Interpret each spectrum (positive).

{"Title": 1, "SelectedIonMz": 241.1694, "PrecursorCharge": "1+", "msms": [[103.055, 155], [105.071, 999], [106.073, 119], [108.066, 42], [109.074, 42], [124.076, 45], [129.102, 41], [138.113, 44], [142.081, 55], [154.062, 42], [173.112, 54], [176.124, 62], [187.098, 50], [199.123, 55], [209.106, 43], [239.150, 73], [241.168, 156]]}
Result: C16H21N2+; most likely C16H20N2 as [M+H]+. No structure assigned. Confidence 0.91. tR 2.9 min.
Fragment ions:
m/z 241.168 C16H21N2+ (precursor)
m/z 199.123 C13H15N2+
m/z 105.071 C8H9+
m/z 103.055 C8H7+

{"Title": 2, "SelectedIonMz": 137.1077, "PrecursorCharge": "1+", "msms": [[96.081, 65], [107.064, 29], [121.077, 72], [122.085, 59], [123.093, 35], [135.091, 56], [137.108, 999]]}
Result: Composition C8H13N2+; not identified further. Class: Diazines. Confidence 1.00. tR 1.8 min.
Fragment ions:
m/z 137.108 C8H13N2+ (precursor)
m/z 123.093 C7H11N2+
m/z 121.077 C7H9N2+
m/z 96.081 C6H10N+

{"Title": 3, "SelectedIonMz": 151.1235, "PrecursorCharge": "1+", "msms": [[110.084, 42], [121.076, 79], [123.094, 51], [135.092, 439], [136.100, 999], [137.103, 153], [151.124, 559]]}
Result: Composition C9H15N2+; not identified further. Class: Diazines. Confidence 1.00. tR 2.8 min.
Fragment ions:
m/z 151.124 C9H15N2+ (precursor)
m/z 135.092 C8H11N2+
m/z 121.076 C7H9N2+

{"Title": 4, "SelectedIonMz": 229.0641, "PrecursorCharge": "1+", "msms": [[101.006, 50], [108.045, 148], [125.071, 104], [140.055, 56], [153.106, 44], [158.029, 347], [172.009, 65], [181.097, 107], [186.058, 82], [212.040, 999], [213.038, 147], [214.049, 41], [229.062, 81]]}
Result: C9H13N2O3S+; most likely C9H12N2O3S as [M+H]+. No structure assigned. Confidence 0.89. tR 2.0 min.
Fragment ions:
m/z 212.040 C9H10NO3S+
m/z 186.058 C8H12NO2S+
m/z 181.097 C9H13N2O2+
m/z 158.029 C6H8NO2S+
m/z 125.071 C6H9N2O+
m/z 108.045 C6H6NO+
m/z 101.006 C4H5OS+

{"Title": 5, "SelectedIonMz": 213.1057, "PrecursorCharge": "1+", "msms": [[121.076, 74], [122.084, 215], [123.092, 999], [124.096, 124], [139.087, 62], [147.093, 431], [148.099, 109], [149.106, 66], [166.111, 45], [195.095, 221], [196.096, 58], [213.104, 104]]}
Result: C10H17N2OS+; most likely C10H16N2OS as [M+H]+. No structure assigned. Class: Diazines. Confidence 0.97. tR 3.0 min.
Fragment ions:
m/z 213.104 C10H17N2OS+ (precursor)
m/z 195.095 C10H15N2S+
m/z 149.106 C9H13N2+
m/z 147.093 C9H11N2+
m/z 139.087 C7H11N2O+
m/z 123.092 C7H11N2+
m/z 121.076 C7H9N2+

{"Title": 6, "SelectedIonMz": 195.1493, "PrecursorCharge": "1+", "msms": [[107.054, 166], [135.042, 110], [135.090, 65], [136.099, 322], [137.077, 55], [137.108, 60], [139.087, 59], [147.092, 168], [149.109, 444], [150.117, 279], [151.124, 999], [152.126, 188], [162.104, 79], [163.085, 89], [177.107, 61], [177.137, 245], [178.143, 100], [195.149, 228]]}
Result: Composition C11H19N2O+; not identified further. Confidence 0.99. tR 3.0 min.
Fragment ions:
m/z 195.149 C11H19N2O+ (precursor)
m/z 151.124 C9H15N2+
m/z 149.109 C9H13N2+
m/z 147.092 C9H11N2+
m/z 139.087 C7H11N2O+
m/z 137.108 C8H13N2+

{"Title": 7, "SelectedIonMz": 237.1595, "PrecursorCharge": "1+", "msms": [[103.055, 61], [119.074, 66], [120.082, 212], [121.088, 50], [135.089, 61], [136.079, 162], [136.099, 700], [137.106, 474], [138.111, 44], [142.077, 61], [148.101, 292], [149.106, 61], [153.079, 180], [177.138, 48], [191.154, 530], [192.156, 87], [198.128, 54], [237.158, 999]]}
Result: C13H21N2O2+; most likely C13H20N2O2 as [M+H]+. No structure assigned. Class: Carboxylic acids and derivatives. Confidence 0.99. tR 3.0 min.
Fragment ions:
m/z 237.158 C13H21N2O2+ (precursor)
m/z 191.154 C12H19N2+
m/z 177.138 C11H17N2+
m/z 137.106 C8H13N2+
m/z 120.082 C8H10N+
m/z 103.055 C8H7+

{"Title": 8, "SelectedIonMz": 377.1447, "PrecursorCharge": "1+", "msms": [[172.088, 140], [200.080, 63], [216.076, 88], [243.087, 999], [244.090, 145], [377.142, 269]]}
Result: C17H20N4O6, seen as [M+H]+; assigned to Riboflavin, Cc1cc2nc3c(=O)[nH]c(=O)nc-3n(CC(O)C(O)C(O)CO)c2cc1C. Class: Pteridines and derivatives. Confidence 0.92. tR 2.7 min.
Fragment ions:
m/z 377.142 C17H21N4O6+ (precursor)
m/z 216.076 C11H10N3O2+
m/z 172.088 C10H10N3+
Chance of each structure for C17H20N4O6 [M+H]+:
Riboflavin, Cc1cc2nc3c(=O)[nH]c(=O)nc-3n(CC(O)C(O)C(O)CO)c2cc1C: 92%
not listed: 8%

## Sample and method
Species: Bacillus subtilis
Acquired on: maXis
Genotype: morphotype S
Strain: EA-CB0015
Title: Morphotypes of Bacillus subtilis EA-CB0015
